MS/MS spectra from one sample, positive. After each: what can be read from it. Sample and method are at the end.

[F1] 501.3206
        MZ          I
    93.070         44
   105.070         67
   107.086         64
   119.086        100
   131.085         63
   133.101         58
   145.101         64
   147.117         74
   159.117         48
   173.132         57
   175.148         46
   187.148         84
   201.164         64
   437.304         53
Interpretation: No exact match. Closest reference: 9-acetyl-17-hydroxy-10,14-dimethyl-20-oxahexacyclo[11.9.0.0<2,10>.0<4,9>.0<14, 19>.0<19,21>]docosane, CC(=O)C12CCCCC1CC1C3CC4OC45CC(O)CCC5(C)C3CCC12C ([M+H-H2O]+ 369.2788), shifted by +132.0423 (+C5H8O4). Ion formula C30H45O6+. The scaffold is a hypothesis. CE 27.5.
Peak formulas, by exact mass: m/z 201.164 C15H21+ | m/z 187.148 C14H19+ | m/z 175.148 C13H19+ | m/z 173.132 C13H17+ | m/z 159.117 C12H15+ | m/z 147.117 C11H15+ | m/z 145.101 C11H13+ | m/z 133.101 C10H13+ | m/z 131.085 C10H11+ | m/z 119.086 C9H11+ | m/z 107.086 C8H11+ | m/z 105.070 C8H9+ | m/z 93.070 C7H9+

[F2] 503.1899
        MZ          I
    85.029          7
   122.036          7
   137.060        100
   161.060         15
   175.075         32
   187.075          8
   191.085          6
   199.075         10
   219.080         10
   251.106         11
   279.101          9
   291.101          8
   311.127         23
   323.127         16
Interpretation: C26H32O11, seen as [M+H-H2O]+. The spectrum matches Dehydrodiconiferyl alcohol 4-O-beta-D-glucopyranoside, COc1cc(C2Oc3c(OC)cc(C=CCO)cc3C2CO)ccc1OC1OC(CO)C(O)C(O)C1O (MSI level 2). A positional isomer or stereoisomer could give the same spectrum. Class: 2-arylbenzofuran flavonoids. CE 27.5.
Peak formulas, by exact mass: m/z 311.127 C19H19O4+ | m/z 291.101 C19H15O3+ | m/z 279.101 C18H15O3+ | m/z 251.106 C17H15O2+ | m/z 219.080 C16H11O+ | m/z 199.075 C13H11O2+ | m/z 191.085 C15H11+ | m/z 187.075 C12H11O2+ | m/z 175.075 C11H11O2+ | m/z 161.060 C10H9O2+ | m/z 137.060 C8H9O2+ | m/z 85.029 C4H5O2+

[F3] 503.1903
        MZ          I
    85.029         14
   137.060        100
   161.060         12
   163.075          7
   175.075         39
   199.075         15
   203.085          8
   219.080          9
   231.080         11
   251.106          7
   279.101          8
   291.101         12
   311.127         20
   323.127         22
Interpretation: Ion formula C26H31O10+; adduct and structure open. Likely class: 2-arylbenzofuran flavonoids. CE 27.5.
Peak formulas, by exact mass: m/z 323.127 C20H19O4+ | m/z 311.127 C19H19O4+ | m/z 291.101 C19H15O3+ | m/z 279.101 C18H15O3+ | m/z 251.106 C17H15O2+ | m/z 231.080 C17H11O+ | m/z 219.080 C16H11O+ | m/z 203.085 C16H11+ | m/z 199.075 C13H11O2+ | m/z 175.075 C11H11O2+ | m/z 163.075 C10H11O2+ | m/z 161.060 C10H9O2+ | m/z 137.060 C8H9O2+ | m/z 85.029 C4H5O2+

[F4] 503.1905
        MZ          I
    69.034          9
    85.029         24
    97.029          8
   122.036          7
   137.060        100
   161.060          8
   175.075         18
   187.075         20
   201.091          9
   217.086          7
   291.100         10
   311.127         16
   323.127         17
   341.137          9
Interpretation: Ion formula C26H31O10+; adduct and structure open. CE 27.5.
Peak formulas, by exact mass: m/z 323.127 C20H19O4+ | m/z 311.127 C19H19O4+ | m/z 217.086 C13H13O3+ | m/z 201.091 C13H13O2+ | m/z 187.075 C12H11O2+ | m/z 175.075 C11H11O2+ | m/z 161.060 C10H9O2+ | m/z 137.060 C8H9O2+ | m/z 97.029 C5H5O2+ | m/z 85.029 C4H5O2+ | m/z 69.034 C4H5O+

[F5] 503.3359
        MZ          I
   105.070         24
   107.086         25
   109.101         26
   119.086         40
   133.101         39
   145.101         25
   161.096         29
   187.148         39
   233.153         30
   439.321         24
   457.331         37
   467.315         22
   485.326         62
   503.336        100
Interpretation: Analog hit: Asiatic Acid | CC1CCC2(C(=O)O)CCC3(C)C(=CCC4C5(C)CC(O)C(O)C(C)(CO)C5CCC43C)C2C1C | [M+H-H2O]+ | delta +31.9898 | +O2. Ion formula C30H47O6+. Suggests two more oxygens. The link is tentative. CE 27.5.
Peak formulas, by exact mass: m/z 503.336 C30H47O6+ (precursor) | m/z 485.326 C30H45O5+ | m/z 467.315 C30H43O4+ | m/z 457.331 C29H45O4+ | m/z 439.321 C29H43O3+ | m/z 233.153 C15H21O2+ | m/z 187.148 C14H19+ | m/z 145.101 C11H13+ | m/z 133.101 C10H13+ | m/z 119.086 C9H11+ | m/z 109.101 C8H13+ | m/z 107.086 C8H11+ | m/z 105.070 C8H9+

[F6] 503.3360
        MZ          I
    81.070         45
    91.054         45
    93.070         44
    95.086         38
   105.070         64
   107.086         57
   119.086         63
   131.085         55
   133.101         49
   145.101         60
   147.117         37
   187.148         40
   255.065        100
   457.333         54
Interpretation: Ion formula C30H47O6+; adduct and structure open. CE 27.5.
Peak formulas, by exact mass: m/z 457.333 C29H45O4+ | m/z 255.065 C15H11O4+ | m/z 187.148 C14H19+ | m/z 147.117 C11H15+ | m/z 145.101 C11H13+ | m/z 133.101 C10H13+ | m/z 131.085 C10H11+ | m/z 119.086 C9H11+ | m/z 107.086 C8H11+ | m/z 105.070 C8H9+ | m/z 95.086 C7H11+ | m/z 93.070 C7H9+ | m/z 91.054 C7H7+ | m/z 81.070 C6H9+

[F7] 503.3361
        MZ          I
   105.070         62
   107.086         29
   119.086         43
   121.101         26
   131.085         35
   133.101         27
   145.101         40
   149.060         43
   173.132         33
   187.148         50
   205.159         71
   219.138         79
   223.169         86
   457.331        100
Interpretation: Ion formula C30H47O6+; adduct and structure open. CE 27.5.
Peak formulas, by exact mass: m/z 457.331 C29H45O4+ | m/z 223.169 C14H23O2+ | m/z 219.138 C14H19O2+ | m/z 205.159 C14H21O+ | m/z 187.148 C14H19+ | m/z 173.132 C13H17+ | m/z 149.060 C9H9O2+ | m/z 145.101 C11H13+ | m/z 133.101 C10H13+ | m/z 131.085 C10H11+ | m/z 121.101 C9H13+ | m/z 119.086 C9H11+ | m/z 107.086 C8H11+ | m/z 105.070 C8H9+

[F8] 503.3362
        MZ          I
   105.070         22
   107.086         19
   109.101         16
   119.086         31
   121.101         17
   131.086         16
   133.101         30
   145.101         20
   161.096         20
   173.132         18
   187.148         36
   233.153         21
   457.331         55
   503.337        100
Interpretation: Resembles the [M+H-H2O]+ spectrum of Asiatic Acid (CC1CCC2(C(=O)O)CCC3(C)C(=CCC4C5(C)CC(O)C(O)C(C)(CO)C5CCC43C)C2C1C, m/z 471.3469); the precursor differs by +O2. That gives C30H47O6+. Most simply two more oxygens, position undetermined. The formula is firmer than the structure. CE 27.5.
Peak formulas, by exact mass: m/z 503.337 C30H47O6+ (precursor) | m/z 457.331 C29H45O4+ | m/z 233.153 C15H21O2+ | m/z 187.148 C14H19+ | m/z 173.132 C13H17+ | m/z 145.101 C11H13+ | m/z 133.101 C10H13+ | m/z 131.086 C10H11+ | m/z 121.101 C9H13+ | m/z 119.086 C9H11+ | m/z 109.101 C8H13+ | m/z 107.086 C8H11+ | m/z 105.070 C8H9+

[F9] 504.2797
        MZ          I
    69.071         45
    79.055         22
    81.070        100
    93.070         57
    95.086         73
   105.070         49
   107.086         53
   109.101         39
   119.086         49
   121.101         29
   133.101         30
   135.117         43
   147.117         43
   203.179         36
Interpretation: Likely formula C24H38O10 ([M+NH4]+, ion C24H42NO10+). CE 27.5.
Peak formulas, by exact mass: m/z 203.179 C15H23+ | m/z 147.117 C11H15+ | m/z 135.117 C10H15+ | m/z 133.101 C10H13+ | m/z 121.101 C9H13+ | m/z 119.086 C9H11+ | m/z 109.101 C8H13+ | m/z 107.086 C8H11+ | m/z 105.070 C8H9+ | m/z 95.086 C7H11+ | m/z 93.070 C7H9+ | m/z 81.070 C6H9+ | m/z 79.055 C6H7+ | m/z 69.071 C5H9+

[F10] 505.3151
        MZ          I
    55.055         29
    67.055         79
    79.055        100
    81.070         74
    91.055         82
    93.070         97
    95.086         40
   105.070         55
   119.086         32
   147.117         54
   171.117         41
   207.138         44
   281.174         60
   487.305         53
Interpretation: Ion formula C29H45O7+; adduct and structure open. CE 27.5.
Peak formulas, by exact mass: m/z 487.305 C29H43O6+ | m/z 281.174 C16H25O4+ | m/z 207.138 C13H19O2+ | m/z 171.117 C13H15+ | m/z 147.117 C11H15+ | m/z 119.086 C9H11+ | m/z 105.070 C8H9+ | m/z 95.086 C7H11+ | m/z 93.070 C7H9+ | m/z 91.055 C7H7+ | m/z 81.070 C6H9+ | m/z 79.055 C6H7+ | m/z 67.055 C5H7+ | m/z 55.055 C4H7+

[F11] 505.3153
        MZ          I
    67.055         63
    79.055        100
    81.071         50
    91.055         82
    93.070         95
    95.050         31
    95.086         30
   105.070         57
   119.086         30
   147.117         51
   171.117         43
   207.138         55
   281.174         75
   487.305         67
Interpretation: Ion formula C29H45O7+; adduct and structure open. CE 27.5.
Peak formulas, by exact mass: m/z 487.305 C29H43O6+ | m/z 281.174 C16H25O4+ | m/z 207.138 C13H19O2+ | m/z 171.117 C13H15+ | m/z 147.117 C11H15+ | m/z 119.086 C9H11+ | m/z 105.070 C8H9+ | m/z 95.086 C7H11+ | m/z 95.050 C6H7O+ | m/z 93.070 C7H9+ | m/z 91.055 C7H7+ | m/z 81.071 C6H9+ | m/z 79.055 C6H7+ | m/z 67.055 C5H7+

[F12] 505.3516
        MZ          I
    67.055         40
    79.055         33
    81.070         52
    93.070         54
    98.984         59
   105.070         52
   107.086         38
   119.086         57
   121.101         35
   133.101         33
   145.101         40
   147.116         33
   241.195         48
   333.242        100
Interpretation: Ion formula C30H49O6+; adduct and structure open. CE 27.5.
Peak formulas, by exact mass: m/z 333.242 C21H33O3+ | m/z 241.195 C18H25+ | m/z 147.116 C11H15+ | m/z 145.101 C11H13+ | m/z 133.101 C10H13+ | m/z 121.101 C9H13+ | m/z 119.086 C9H11+ | m/z 107.086 C8H11+ | m/z 105.070 C8H9+ | m/z 93.070 C7H9+ | m/z 81.070 C6H9+ | m/z 79.055 C6H7+ | m/z 67.055 C5H7+

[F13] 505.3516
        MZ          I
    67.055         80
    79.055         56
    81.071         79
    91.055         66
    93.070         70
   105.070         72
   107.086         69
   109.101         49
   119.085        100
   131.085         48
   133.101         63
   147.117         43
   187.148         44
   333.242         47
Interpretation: Ion formula C30H49O6+; adduct and structure open. CE 27.5.
Peak formulas, by exact mass: m/z 333.242 C21H33O3+ | m/z 187.148 C14H19+ | m/z 147.117 C11H15+ | m/z 133.101 C10H13+ | m/z 131.085 C10H11+ | m/z 119.085 C9H11+ | m/z 109.101 C8H13+ | m/z 107.086 C8H11+ | m/z 105.070 C8H9+ | m/z 93.070 C7H9+ | m/z 91.055 C7H7+ | m/z 81.071 C6H9+ | m/z 79.055 C6H7+ | m/z 67.055 C5H7+

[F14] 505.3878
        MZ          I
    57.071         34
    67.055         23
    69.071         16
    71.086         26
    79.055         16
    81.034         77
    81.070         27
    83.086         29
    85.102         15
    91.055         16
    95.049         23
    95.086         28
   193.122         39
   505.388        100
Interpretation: Ion formula C31H53O5+; adduct and structure open. CE 27.5.
Peak formulas, by exact mass: m/z 505.388 C31H53O5+ (precursor) | m/z 193.122 C12H17O2+ | m/z 95.086 C7H11+ | m/z 95.049 C6H7O+ | m/z 91.055 C7H7+ | m/z 85.102 C6H13+ | m/z 83.086 C6H11+ | m/z 81.070 C6H9+ | m/z 81.034 C5H5O+ | m/z 79.055 C6H7+ | m/z 71.086 C5H11+ | m/z 69.071 C5H9+ | m/z 67.055 C5H7+ | m/z 57.071 C4H9+

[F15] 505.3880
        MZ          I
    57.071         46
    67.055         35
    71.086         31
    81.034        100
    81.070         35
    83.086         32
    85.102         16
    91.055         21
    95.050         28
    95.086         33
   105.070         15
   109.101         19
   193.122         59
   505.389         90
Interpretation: Ion formula C31H53O5+; adduct and structure open. CE 27.5.
Peak formulas, by exact mass: m/z 505.389 C31H53O5+ (precursor) | m/z 193.122 C12H17O2+ | m/z 109.101 C8H13+ | m/z 105.070 C8H9+ | m/z 95.086 C7H11+ | m/z 95.050 C6H7O+ | m/z 91.055 C7H7+ | m/z 85.102 C6H13+ | m/z 83.086 C6H11+ | m/z 81.070 C6H9+ | m/z 81.034 C5H5O+ | m/z 71.086 C5H11+ | m/z 67.055 C5H7+ | m/z 57.071 C4H9+

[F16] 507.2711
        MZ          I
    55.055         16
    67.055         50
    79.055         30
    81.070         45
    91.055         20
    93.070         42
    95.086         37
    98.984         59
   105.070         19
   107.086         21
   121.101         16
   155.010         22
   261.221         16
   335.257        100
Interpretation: [M+H]+ of LPG 18:3, C24H43O9P. CE 27.5.
Peak formulas, by exact mass: m/z 335.257 C21H35O3+ | m/z 261.221 C18H29O+ | m/z 155.010 C3H8O5P+ | m/z 121.101 C9H13+ | m/z 107.086 C8H11+ | m/z 105.070 C8H9+ | m/z 98.984 H4O4P+ | m/z 95.086 C7H11+ | m/z 93.070 C7H9+ | m/z 91.055 C7H7+ | m/z 81.070 C6H9+ | m/z 79.055 C6H7+ | m/z 67.055 C5H7+ | m/z 55.055 C4H7+

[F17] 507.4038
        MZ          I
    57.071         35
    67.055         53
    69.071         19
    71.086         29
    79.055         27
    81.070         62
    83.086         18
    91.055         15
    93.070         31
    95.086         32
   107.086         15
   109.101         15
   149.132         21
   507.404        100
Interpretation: Best ion formula, uncertain: C31H55O5+. CE 27.5.
Peak formulas, by exact mass: m/z 507.404 C31H55O5+ (precursor) | m/z 149.132 C11H17+ | m/z 109.101 C8H13+ | m/z 107.086 C8H11+ | m/z 95.086 C7H11+ | m/z 93.070 C7H9+ | m/z 91.055 C7H7+ | m/z 83.086 C6H11+ | m/z 81.070 C6H9+ | m/z 79.055 C6H7+ | m/z 71.086 C5H11+ | m/z 69.071 C5H9+ | m/z 67.055 C5H7+ | m/z 57.071 C4H9+

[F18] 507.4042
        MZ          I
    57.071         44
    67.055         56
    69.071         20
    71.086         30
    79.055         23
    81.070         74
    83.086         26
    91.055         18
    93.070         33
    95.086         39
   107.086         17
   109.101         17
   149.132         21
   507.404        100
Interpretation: Best ion formula, uncertain: C31H55O5+. CE 27.5.
Peak formulas, by exact mass: m/z 507.404 C31H55O5+ (precursor) | m/z 149.132 C11H17+ | m/z 109.101 C8H13+ | m/z 107.086 C8H11+ | m/z 95.086 C7H11+ | m/z 93.070 C7H9+ | m/z 91.055 C7H7+ | m/z 83.086 C6H11+ | m/z 81.070 C6H9+ | m/z 79.055 C6H7+ | m/z 71.086 C5H11+ | m/z 69.071 C5H9+ | m/z 67.055 C5H7+ | m/z 57.071 C4H9+

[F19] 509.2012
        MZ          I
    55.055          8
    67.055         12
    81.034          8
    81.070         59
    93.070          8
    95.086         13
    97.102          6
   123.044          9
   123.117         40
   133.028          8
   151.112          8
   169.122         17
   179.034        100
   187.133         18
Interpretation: Likely formula C25H32O11 ([M+H]+, ion C25H33O11+). CE 27.5.
Peak formulas, by exact mass: m/z 187.133 C10H19O3+ | m/z 179.034 C9H7O4+ | m/z 169.122 C10H17O2+ | m/z 151.112 C10H15O+ | m/z 133.028 C8H5O2+ | m/z 123.117 C9H15+ | m/z 123.044 C7H7O2+ | m/z 97.102 C7H13+ | m/z 95.086 C7H11+ | m/z 93.070 C7H9+ | m/z 81.070 C6H9+ | m/z 81.034 C5H5O+ | m/z 67.055 C5H7+ | m/z 55.055 C4H7+

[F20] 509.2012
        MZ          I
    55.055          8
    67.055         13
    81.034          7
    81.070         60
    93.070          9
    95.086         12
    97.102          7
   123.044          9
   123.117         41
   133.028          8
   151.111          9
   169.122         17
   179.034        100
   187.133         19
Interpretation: Likely formula C25H32O11 ([M+H]+, ion C25H33O11+). CE 27.5.
Peak formulas, by exact mass: m/z 187.133 C10H19O3+ | m/z 179.034 C9H7O4+ | m/z 169.122 C10H17O2+ | m/z 151.111 C10H15O+ | m/z 133.028 C8H5O2+ | m/z 123.117 C9H15+ | m/z 123.044 C7H7O2+ | m/z 97.102 C7H13+ | m/z 95.086 C7H11+ | m/z 93.070 C7H9+ | m/z 81.070 C6H9+ | m/z 81.034 C5H5O+ | m/z 67.055 C5H7+ | m/z 55.055 C4H7+

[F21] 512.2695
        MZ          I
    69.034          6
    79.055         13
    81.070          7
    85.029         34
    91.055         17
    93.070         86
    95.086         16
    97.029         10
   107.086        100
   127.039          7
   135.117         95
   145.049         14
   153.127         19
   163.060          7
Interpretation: Likely formula C22H38O12 ([M+NH4]+, ion C22H42NO12+). Likely class: Prenol lipids. CE 27.5.
Peak formulas, by exact mass: m/z 163.060 C6H11O5+ | m/z 153.127 C10H17O+ | m/z 145.049 C6H9O4+ | m/z 135.117 C10H15+ | m/z 127.039 C6H7O3+ | m/z 107.086 C8H11+ | m/z 97.029 C5H5O2+ | m/z 95.086 C7H11+ | m/z 93.070 C7H9+ | m/z 91.055 C7H7+ | m/z 85.029 C4H5O2+ | m/z 81.070 C6H9+ | m/z 79.055 C6H7+ | m/z 69.034 C4H5O+

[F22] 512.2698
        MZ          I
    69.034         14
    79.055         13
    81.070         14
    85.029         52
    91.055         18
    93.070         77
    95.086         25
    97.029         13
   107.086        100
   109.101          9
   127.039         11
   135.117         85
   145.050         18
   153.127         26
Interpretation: Likely formula C22H38O12 ([M+NH4]+, ion C22H42NO12+). Likely class: Prenol lipids. CE 27.5.
Peak formulas, by exact mass: m/z 153.127 C10H17O+ | m/z 145.050 C6H9O4+ | m/z 135.117 C10H15+ | m/z 127.039 C6H7O3+ | m/z 109.101 C8H13+ | m/z 107.086 C8H11+ | m/z 97.029 C5H5O2+ | m/z 95.086 C7H11+ | m/z 93.070 C7H9+ | m/z 91.055 C7H7+ | m/z 85.029 C4H5O2+ | m/z 81.070 C6H9+ | m/z 79.055 C6H7+ | m/z 69.034 C4H5O+

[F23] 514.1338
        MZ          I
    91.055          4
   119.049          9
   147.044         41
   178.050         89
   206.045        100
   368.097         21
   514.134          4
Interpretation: Ion formula C25H24NO11+; adduct and structure open. CE 27.5.
Peak formulas, by exact mass: m/z 514.134 C25H24NO11+ (precursor) | m/z 368.097 C16H18NO9+ | m/z 206.045 C10H8NO4+ | m/z 178.050 C9H8NO3+ | m/z 147.044 C9H7O2+ | m/z 119.049 C8H7O+

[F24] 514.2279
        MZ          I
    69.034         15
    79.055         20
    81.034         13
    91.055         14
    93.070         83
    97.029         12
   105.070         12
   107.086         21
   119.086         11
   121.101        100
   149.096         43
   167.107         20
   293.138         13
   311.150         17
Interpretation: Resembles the [M+NH4]+ spectrum of cypellocarpin A (CC(C)(O)C1CC=C(C(=O)OCC2OC(Oc3cc(C(=O)O)cc(O)c3O)C(O)C(O)C2O)CC1, m/z 516.2076); the precursor differs by +CH2 -O. Formula C24H32O11, [M+NH4]+. Treat the relationship as a lead only. CE 27.5.
Peak formulas, by exact mass: m/z 311.150 C16H23O6+ | m/z 293.138 C16H21O5+ | m/z 167.107 C10H15O2+ | m/z 149.096 C10H13O+ | m/z 121.101 C9H13+ | m/z 107.086 C8H11+ | m/z 105.070 C8H9+ | m/z 97.029 C5H5O2+ | m/z 93.070 C7H9+ | m/z 91.055 C7H7+ | m/z 81.034 C5H5O+ | m/z 79.055 C6H7+ | m/z 69.034 C4H5O+

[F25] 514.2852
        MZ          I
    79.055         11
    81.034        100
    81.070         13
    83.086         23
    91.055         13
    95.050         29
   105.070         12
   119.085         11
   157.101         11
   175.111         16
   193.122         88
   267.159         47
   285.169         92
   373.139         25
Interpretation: Likely formula C22H40O12 ([M+NH4]+, ion C22H44NO12+). CE 27.5.
Peak formulas, by exact mass: m/z 267.159 C15H23O4+ | m/z 193.122 C12H17O2+ | m/z 175.111 C12H15O+ | m/z 157.101 C12H13+ | m/z 119.085 C9H11+ | m/z 105.070 C8H9+ | m/z 95.050 C6H7O+ | m/z 91.055 C7H7+ | m/z 83.086 C6H11+ | m/z 81.070 C6H9+ | m/z 81.034 C5H5O+ | m/z 79.055 C6H7+

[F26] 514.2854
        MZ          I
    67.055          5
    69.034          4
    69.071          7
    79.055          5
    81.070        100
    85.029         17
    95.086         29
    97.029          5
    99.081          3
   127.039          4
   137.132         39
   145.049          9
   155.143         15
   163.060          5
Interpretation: Likely formula C22H40O12 ([M+NH4]+, ion C22H44NO12+). CE 27.5.
Peak formulas, by exact mass: m/z 163.060 C6H11O5+ | m/z 155.143 C10H19O+ | m/z 145.049 C6H9O4+ | m/z 137.132 C10H17+ | m/z 127.039 C6H7O3+ | m/z 97.029 C5H5O2+ | m/z 95.086 C7H11+ | m/z 85.029 C4H5O2+ | m/z 81.070 C6H9+ | m/z 79.055 C6H7+ | m/z 69.071 C5H9+ | m/z 69.034 C4H5O+ | m/z 67.055 C5H7+

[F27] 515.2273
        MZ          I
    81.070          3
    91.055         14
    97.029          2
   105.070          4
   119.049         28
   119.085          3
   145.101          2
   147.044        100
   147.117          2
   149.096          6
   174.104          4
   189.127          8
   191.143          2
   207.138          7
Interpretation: Ion formula C28H35O9+; adduct and structure open. CE 27.5.
Peak formulas, by exact mass: m/z 207.138 C13H19O2+ | m/z 189.127 C13H17O+ | m/z 149.096 C10H13O+ | m/z 147.044 C9H7O2+ | m/z 119.049 C8H7O+ | m/z 91.055 C7H7+

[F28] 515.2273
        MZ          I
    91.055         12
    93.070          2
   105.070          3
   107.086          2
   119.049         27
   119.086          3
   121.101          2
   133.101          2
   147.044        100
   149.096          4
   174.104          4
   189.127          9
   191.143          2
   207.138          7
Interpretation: Ion formula C28H35O9+; adduct and structure open. CE 27.5.
Peak formulas, by exact mass: m/z 207.138 C13H19O2+ | m/z 189.127 C13H17O+ | m/z 149.096 C10H13O+ | m/z 147.044 C9H7O2+ | m/z 119.049 C8H7O+ | m/z 91.055 C7H7+

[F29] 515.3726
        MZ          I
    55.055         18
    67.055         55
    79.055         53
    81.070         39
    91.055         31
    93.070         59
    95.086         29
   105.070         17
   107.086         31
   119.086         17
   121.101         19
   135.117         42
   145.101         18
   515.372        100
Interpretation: Ion formula C32H51O5+; adduct and structure open. CE 27.5.
Peak formulas, by exact mass: m/z 515.372 C32H51O5+ (precursor) | m/z 145.101 C11H13+ | m/z 135.117 C10H15+ | m/z 121.101 C9H13+ | m/z 119.086 C9H11+ | m/z 107.086 C8H11+ | m/z 105.070 C8H9+ | m/z 95.086 C7H11+ | m/z 93.070 C7H9+ | m/z 91.055 C7H7+ | m/z 81.070 C6H9+ | m/z 79.055 C6H7+ | m/z 67.055 C5H7+ | m/z 55.055 C4H7+

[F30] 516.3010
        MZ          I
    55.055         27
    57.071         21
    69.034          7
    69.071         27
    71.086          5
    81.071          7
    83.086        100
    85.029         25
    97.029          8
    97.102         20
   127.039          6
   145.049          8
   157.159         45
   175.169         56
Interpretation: Likely formula C22H42O12 ([M+NH4]+, ion C22H46NO12+). Likely class: Fatty Acyls. CE 27.5.
Peak formulas, by exact mass: m/z 175.169 C10H23O2+ | m/z 157.159 C10H21O+ | m/z 145.049 C6H9O4+ | m/z 127.039 C6H7O3+ | m/z 97.102 C7H13+ | m/z 97.029 C5H5O2+ | m/z 85.029 C4H5O2+ | m/z 83.086 C6H11+ | m/z 81.071 C6H9+ | m/z 71.086 C5H11+ | m/z 69.071 C5H9+ | m/z 69.034 C4H5O+ | m/z 57.071 C4H9+ | m/z 55.055 C4H7+

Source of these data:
Organism listed for the study: Catalpa ovata
Acquired on: Q Exactive
Title: Reference metabolome of Catalpa ovata, several tissues, redundant spectra removed
